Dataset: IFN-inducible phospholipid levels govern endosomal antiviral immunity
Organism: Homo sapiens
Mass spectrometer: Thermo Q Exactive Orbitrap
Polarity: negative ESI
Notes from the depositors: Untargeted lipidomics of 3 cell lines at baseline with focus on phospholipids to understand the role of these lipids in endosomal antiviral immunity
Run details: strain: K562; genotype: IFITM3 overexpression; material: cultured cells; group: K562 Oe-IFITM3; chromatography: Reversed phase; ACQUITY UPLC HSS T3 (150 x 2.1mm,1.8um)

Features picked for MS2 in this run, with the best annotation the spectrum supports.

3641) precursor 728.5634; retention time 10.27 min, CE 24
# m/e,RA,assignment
281.2490,999,C18H33O2-
282.2514,185,
279.2332,139,C18H31O2-
92.0738,117,
309.2822,100,C20H37O2-
464.3126,79,C23H47NO6P-
728.5624,67,C41H79NO7P- (precursor)
582.1633,44,
224.8010,43,
267.7656,42,
453.0037,42,
61.9871,42,
54.0142,32,
Assignment: Ion C41H79NO7P-, likely [M-H]- of C41H80NO7P; structure open. Class: Glycerophospholipids.

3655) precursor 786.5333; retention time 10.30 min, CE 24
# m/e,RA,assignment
281.2496,999,C18H33O2-
419.2564,853,
699.4926,629,
283.2641,617,C18H35O2-
152.9950,562,C3H6O5P-
279.2357,465,C18H31O2-
349.2146,452,C17H34O5P-
766.0698,421,
520.2677,370,C24H43NO9P-
310.2437,360,
621.6655,357,
93.0944,294,
78.9583,294,O3P-
Assignment: Lipid: PS 36:2 (C42H78NO10P, [M-H]-). Sum composition; the individual chains are not resolved.

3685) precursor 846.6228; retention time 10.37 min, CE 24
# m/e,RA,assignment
281.2490,999,C18H33O2-
61.9870,996,
283.2662,302,C18H35O2-
282.2532,199,
772.5825,180,C43H83NO8P- loss of C3H6O2
59.0124,143,
281.2784,81,
92.0730,75,C3H10NO2-
317.8177,73,
172.8087,68,
633.8076,67,
148.1420,56,
Assignment: Lipid: PC 18:0_18:1 (C44H86NO8P, [M+CH3COO]-).

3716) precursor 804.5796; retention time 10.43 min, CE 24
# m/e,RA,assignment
281.2495,999,C18H33O2-
255.2339,293,C16H31O2-
282.2537,174,
744.5688,154,
730.5714,84,C41H81NO7P- loss of C2H2O3
92.0763,82,
267.2339,80,C17H31O2-
253.2180,59,C16H29O2-
256.2358,51,
763.1516,48,
468.9726,44,
572.1069,43,
312.3055,41,
174.1261,37,
Assignment: Composition C43H83NO10P-; not identified further. Class: Glycerophospholipids.

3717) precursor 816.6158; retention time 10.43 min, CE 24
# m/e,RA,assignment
281.2495,999,C18H33O2-
279.2339,820,C18H31O2-
756.5917,361,C43H83NO7P- loss of C2H4O2
61.9870,289,
282.2517,208,
574.6490,150,
790.1699,146,
257.9298,134,
134.1664,125,
188.9290,124,
Assignment: Composition C45H87NO9P-; not identified further. Class: Glycerophospholipids.

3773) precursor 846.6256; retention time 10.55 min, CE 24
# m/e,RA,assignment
281.2494,999,C18H33O2-
61.9870,338,
283.2648,309,C18H35O2-
282.2529,169,
772.5886,147,C43H83NO8P- loss of C3H6O2
59.0124,81,
92.0727,62,C3H10NO2-
103.1413,51,
125.8873,46,
Assignment: Fragments are those of a phosphatidylcholine. Mass fits PC 18:0_18:1, C44H86NO8P, as [M+CH3COO]-.

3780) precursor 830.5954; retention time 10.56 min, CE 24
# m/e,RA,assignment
281.2495,999,C18H33O2-
279.2333,386,C18H31O2-
282.2532,119,
770.5718,98,C43H81NO8P- loss of C2H4O2
756.5909,89,C43H83NO7P- loss of C2H2O3
301.2198,88,C20H29O2-
330.9536,76,
159.1709,68,
474.4341,68,C31H56NO2-
61.9869,65,
98.0704,57,
59.0124,52,
Assignment: Fragments are those of a phosphatidylcholine. Mass fits PC 18:1_18:1, C44H84NO8P, as [M+HCOO]-.

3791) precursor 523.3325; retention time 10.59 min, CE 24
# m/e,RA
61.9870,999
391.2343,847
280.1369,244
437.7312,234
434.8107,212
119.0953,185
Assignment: Unassigned.

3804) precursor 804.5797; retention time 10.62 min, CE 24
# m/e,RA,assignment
281.2494,999,C18H33O2-
255.2331,295,C16H31O2-
744.5701,163,
282.2527,143,
745.5612,124,
92.0759,94,
730.5786,83,C41H81NO7P- loss of C2H2O3
731.5792,83,
267.2338,75,C17H31O2-
253.2180,68,C16H29O2-
279.2340,58,C18H31O2-
59.0124,48,
295.2654,45,C19H35O2-
268.2637,38,
Assignment: Composition C43H83NO10P-; not identified further. Class: Glycerophospholipids.

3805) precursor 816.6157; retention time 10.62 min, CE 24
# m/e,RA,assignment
281.2494,999,C18H33O2-
279.2335,739,C18H31O2-
756.5917,420,C43H83NO7P- loss of C2H4O2
757.5997,231,
61.9870,208,
280.2368,207,
282.2537,180,
584.3655,146,
96.8730,86,
Assignment: Composition C45H87NO9P-; not identified further. Class: Glycerophospholipids.

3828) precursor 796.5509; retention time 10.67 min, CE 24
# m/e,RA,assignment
281.2494,999,
349.2749,210,
92.0720,146,C3H10NO2-
92.0773,143,
61.9870,138,
728.5535,126,
464.3112,108,C21H48NNaO6P-
282.2511,106,
151.8710,87,
460.9064,82,
554.4466,80,
288.9079,75,
90.9508,72,
94.9840,68,
Assignment: Composition C42H80NNaO9P-; not identified further. Class: Glycerophospholipids. This ion alone may not settle the call.

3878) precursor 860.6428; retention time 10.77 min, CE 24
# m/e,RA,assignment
281.2487,999,C18H33O2-
61.9870,422,
311.2968,292,C20H39O2-
800.6295,264,
114.9427,220,
424.4405,207,
452.9607,203,
531.9170,199,
347.1896,195,
549.4442,194,C34H62O3P-
326.8444,187,
193.0592,178,
77.0398,167,C6H5-
141.0914,164,C8H13O2-
Assignment: Fragments are those of a phosphatidylcholine. Mass fits PC 18:1_20:0, C46H90NO8P, as [M+HCOO]-. Chain lengths come from the fragments; sn-positions and double-bond positions are open.

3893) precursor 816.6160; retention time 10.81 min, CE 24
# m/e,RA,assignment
281.2490,999,C18H33O2-
279.2346,679,C18H31O2-
756.5905,249,C43H83NO7P- loss of C2H4O2
757.5963,215,
282.2525,173,
61.9870,148,
684.7193,112,
513.9585,96,
473.9576,96,
324.0650,90,
254.1308,87,
473.4421,85,
250.1316,82,C10H20NO6-
110.8639,75,
Assignment: Composition C45H87NO9P-; not identified further. Class: Glycerophospholipids.

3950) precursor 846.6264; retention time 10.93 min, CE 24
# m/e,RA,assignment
281.2498,999,C18H33O2-
283.2652,300,C18H35O2-
772.5860,281,C43H83NO8P- loss of C3H6O2
61.9869,256,
282.2525,158,
59.0124,119,
295.2656,100,C19H35O2-
773.5862,97,
701.4356,82,
534.6699,76,
469.6912,74,
626.1302,74,
222.8556,69,
92.0745,68,
Assignment: PC 18:0_18:1, C44H86NO8P, [M+CH3COO]-; phosphatidylcholine by its class-specific fragments. Double-bond positions are not determined.

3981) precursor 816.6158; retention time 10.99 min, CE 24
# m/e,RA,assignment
281.2490,999,C18H33O2-
279.2341,588,C18H31O2-
756.5899,318,C43H83NO7P- loss of C2H4O2
282.2536,200,
61.9870,157,
757.5968,143,
317.1505,118,C15H26O5P-
294.1967,99,
275.1820,94,C21H23-
270.7248,92,
92.0774,90,
92.0722,89,C3H10NO2-
351.6877,85,
490.3263,78,
Assignment: Composition C45H87NO9P-; not identified further.

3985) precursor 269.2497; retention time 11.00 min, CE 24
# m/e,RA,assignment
269.2495,999,C17H33O2- (precursor)
59.0125,624,C2H3O2-
223.9776,96,
238.8704,93,
267.2334,88,
211.8402,84,
61.9869,65,
Assignment: Composition C17H33O2-; not identified further.

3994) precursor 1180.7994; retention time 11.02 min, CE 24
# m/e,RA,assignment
1134.7897,999,C60H112NO18- loss of CH2O2
179.0554,887,C6H11O6-
161.0449,758,C6H9O5-
1135.8014,691,
89.0231,567,C3H5O3-
101.0232,507,C4H5O3-
143.0344,448,C6H7O4-
221.0670,432,C8H13O7-
810.6818,405,C48H92NO8-
113.0234,271,C5H5O3-
648.6296,268,
119.0341,224,C4H7O4-
92.0770,203,
811.6804,188,
Assignment: Composition C61H114NO20-; not identified further. Class: Sphingolipids.

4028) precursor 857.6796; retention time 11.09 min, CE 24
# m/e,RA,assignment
797.6617,999,
281.2504,577,C18H33O2-
92.0749,495,
168.0429,377,C4H11NO4P-
305.2487,309,C20H33O2-
309.2809,309,C20H37O2-
797.7838,303,
798.6562,279,
61.9870,258,
783.6395,249,C45H88N2O6P- loss of C3H6O2
522.9159,248,
112.9842,245,
468.7495,236,
460.7663,227,
Assignment: Lipid: SM 42:2;O2 (C47H93N2O6P, [M+HCOO]-).

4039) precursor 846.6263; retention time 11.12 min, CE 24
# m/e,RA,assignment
281.2497,999,C18H33O2-
61.9870,343,
283.2637,325,C18H35O2-
772.5840,294,C43H83NO8P- loss of C3H6O2
282.2534,258,
773.5841,118,
717.7455,88,
585.8824,86,
526.6181,84,
630.7719,84,
141.0174,83,
261.0688,80,C14H14O3P-
190.0396,80,
471.5628,78,
Assignment: Fragments are those of a phosphatidylcholine. Mass fits PC 18:0_18:1, C44H86NO8P, as [M+CH3COO]-. Chain lengths come from the fragments; sn-positions and double-bond positions are open.

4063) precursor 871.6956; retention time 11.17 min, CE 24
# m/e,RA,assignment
797.6595,999,
798.6509,518,
83.0238,350,C3H3N2O-
92.0763,343,
61.9870,316,
281.2494,301,C18H33O2-
168.0430,289,C4H11NO4P-
92.0711,212,C3H10NO2-
816.0674,195,
112.9841,186,
338.7551,169,
78.9576,168,
229.2447,161,
Assignment: Composition C49H96N2O8P-; not identified further. Class: Sphingolipids.

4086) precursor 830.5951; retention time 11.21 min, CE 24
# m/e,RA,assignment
281.2491,999,C18H33O2-
279.2336,335,C18H31O2-
282.2540,191,
756.5918,124,C43H83NO7P- loss of C2H2O3
770.5691,124,C43H81NO8P- loss of C2H4O2
61.9869,116,
92.0769,96,
280.2375,87,
168.0429,71,C4H11NO4P-
452.0224,69,
283.2669,67,C18H35O2-
92.0722,67,C3H10NO2-
757.5961,66,
264.2506,60,
Assignment: Level 3: PC 18:1_18:1 | C44H84NO8P | [M+HCOO]-.

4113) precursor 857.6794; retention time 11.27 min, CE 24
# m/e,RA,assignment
797.6571,999,C46H90N2O6P- loss of C2H4O2
798.6583,398,
168.0426,284,C4H11NO4P-
78.9577,75,O3P-
281.2482,70,C18H33O2-
783.6395,69,C45H88N2O6P- loss of C3H6O2
92.0733,65,C3H10NO2-
797.5151,57,
61.9871,56,
305.2502,46,C20H33O2-
279.2325,42,C18H31O2-
315.8161,37,
837.4890,36,
267.0740,35,
Assignment: Lipid: SM 42:2;O2 (C47H93N2O6P, [M+HCOO]-).

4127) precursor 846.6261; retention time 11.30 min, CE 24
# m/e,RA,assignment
281.2494,999,C18H33O2-
61.9871,349,
772.5851,293,C43H83NO8P- loss of C3H6O2
282.2532,212,
283.2648,210,C18H35O2-
797.6555,162,
168.0424,115,C4H11NO4P-
162.9648,82,
59.0123,79,
519.1244,79,
95.9116,72,
Assignment: Head-group and chain ions give phosphatidylcholine: PC 18:0_18:1, C44H86NO8P, [M+CH3COO]-. Chain lengths come from the fragments; sn-positions and double-bond positions are open.

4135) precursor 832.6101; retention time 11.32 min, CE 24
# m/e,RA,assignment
281.2493,999,C18H33O2-
282.2527,196,
283.2652,150,C18H35O2-
758.6022,126,C43H85NO7P- loss of C2H2O3
61.9870,107,
772.5865,101,C43H83NO8P- loss of C2H4O2
279.2337,67,C18H31O2-
773.5876,45,
59.0124,43,
759.6213,36,
168.0429,33,
255.2344,33,
771.6033,32,
527.2692,28,
Assignment: Fragments are those of a phosphatidylcholine. Mass fits PC 18:0_18:1, C44H86NO8P, as [M+HCOO]-. Chain lengths come from the fragments; sn-positions and double-bond positions are open.

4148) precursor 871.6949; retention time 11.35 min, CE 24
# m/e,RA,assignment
797.6553,999,C46H90N2O6P- loss of C3H6O2
798.6604,569,
168.0427,297,C4H11NO4P-
281.2501,103,C18H33O2-
61.9869,103,
797.5145,72,
112.9845,58,
119.9459,54,
647.4917,51,
127.0004,49,
865.8856,48,
549.7387,46,
78.9577,39,
Assignment: Composition C49H96N2O8P-; not identified further. Class: Sphingolipids.

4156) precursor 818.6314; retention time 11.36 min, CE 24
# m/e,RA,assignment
281.2493,999,C18H33O2-
758.6078,206,C43H85NO7P- loss of C2H4O2
282.2525,200,
759.6138,128,
255.2332,100,C16H31O2-
279.2335,59,C18H31O2-
61.9868,57,
757.6093,46,
494.3651,46,C25H53NO6P-
92.0759,46,
627.5259,45,
744.5601,43,C41H79NO8P- loss of C4H10O
309.2812,40,
339.6565,21,
Assignment: Ion C45H89NO9P-, likely [M+HCOO]- of C44H88NO7P; structure open. Class: Glycerophospholipids.

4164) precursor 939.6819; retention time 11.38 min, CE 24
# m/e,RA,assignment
127.0003,999,C3H4NaO4-
730.2936,225,
184.8484,180,
344.9963,177,
Assignment: Composition C50H97N2NaO10P-; not identified further. This ion alone may not settle the call.

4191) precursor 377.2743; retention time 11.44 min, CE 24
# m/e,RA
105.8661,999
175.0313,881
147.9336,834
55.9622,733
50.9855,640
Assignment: No annotation.

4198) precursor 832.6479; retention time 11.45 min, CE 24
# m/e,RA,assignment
281.2493,999,C18H33O2-
282.2532,172,
283.2653,140,C18H35O2-
758.6126,115,
61.9869,90,
772.5838,85,C43H83NO8P- loss of C3H8O
759.6035,58,
771.6340,57,
773.5931,55,
279.2348,38,
59.0123,34,
309.2812,29,
255.2336,23,
583.3964,20,
Assignment: Ion C46H91NO9P-, likely [M+CH3COO]- of C44H88NO7P; structure open. Class: Glycerophospholipids.

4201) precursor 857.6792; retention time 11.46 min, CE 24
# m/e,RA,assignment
797.6564,999,C46H90N2O6P- loss of C2H4O2
798.6604,462,
168.0425,252,C4H11NO4P-
78.9576,75,
Assignment: [M+HCOO]- of SM 42:2;O2, C47H93N2O6P (rule-based lipid annotation).

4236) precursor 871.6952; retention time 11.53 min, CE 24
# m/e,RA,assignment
797.6564,999,C46H90N2O6P- loss of C3H6O2
798.6599,433,
168.0425,204,C4H11NO4P-
78.9578,76,O3P-
127.0005,46,
61.9869,39,
112.9847,32,
291.2239,27,
83.0238,23,
331.9767,23,
437.4682,23,
203.8188,22,
166.9575,21,
Assignment: Lipid SM 42:2;O2 (C47H93N2O6P, [M+CH3COO]-); chains and positions are not fixed.

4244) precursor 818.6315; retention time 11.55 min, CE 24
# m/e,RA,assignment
281.2493,999,C18H33O2-
758.6091,236,C43H85NO7P- loss of C2H4O2
282.2533,172,
759.6099,161,
255.2328,56,C16H31O2-
627.5187,51,
494.3631,47,C25H53NO6P-
92.0742,40,
309.2812,36,
476.3501,34,
279.2338,33,
61.9872,23,
744.5634,21,
Assignment: Ion C45H89NO9P-, likely [M+HCOO]- of C44H88NO7P; structure open. Class: Glycerophospholipids.

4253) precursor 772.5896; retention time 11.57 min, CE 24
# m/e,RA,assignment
309.2809,999,C20H37O2-
61.9871,656,
281.2494,542,C18H33O2-
283.2643,444,C18H35O2-
554.6174,349,
499.0281,282,
88.8614,256,
86.9329,252,
93.8771,233,
Assignment: Composition C43H83NO8P-; not identified further. Class: Glycerophospholipids.
